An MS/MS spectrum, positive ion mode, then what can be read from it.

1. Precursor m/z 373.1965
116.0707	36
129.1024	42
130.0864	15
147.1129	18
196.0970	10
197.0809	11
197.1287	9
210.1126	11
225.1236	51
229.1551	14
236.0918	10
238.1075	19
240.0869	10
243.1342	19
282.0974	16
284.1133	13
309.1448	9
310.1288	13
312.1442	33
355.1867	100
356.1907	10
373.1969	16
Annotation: Ion C17H29N2O7+, likely [M+H]+ of C17H28N2O7; structure open. Observed at 109 s.
Annotated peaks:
  373.1969 C17H29N2O7+ (precursor)
  355.1867 C17H27N2O6+ (H2O lost)
  312.1442 C15H22NO6+ (C2H7NO lost)
  310.1288 C15H20NO6+ (C2H9NO lost)
  309.1448 C15H21N2O5+ (C2H8O2 lost)
  284.1133 C13H18NO6+ (C4H11NO lost)
  243.1342 C11H19N2O4+
  240.0869 C11H14NO5+
  238.1075 C12H16NO4+
  229.1551 C11H21N2O3+
  225.1236 C11H17N2O3+
  210.1126 C11H16NO3+
  197.1287 C10H17N2O2+
  197.0809 C10H13O4+
  196.0970 C10H14NO3+
  147.1129 C6H15N2O2+
  130.0864 C6H12NO2+
  129.1024 C6H13N2O+
  116.0707 C5H10NO2+

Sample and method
Organism or sample type: Streptomyces sp. OK210
MS platform: Q Exactive
This injection: strain: Streptomyces sp. OK210; medium: R2A; material: culture supernatant; method: C18 reverse phase, positive mode, Q Exactive; extract: methanol-water (1:1)
Study: Populus trees 153 microbial isolates
MassIVE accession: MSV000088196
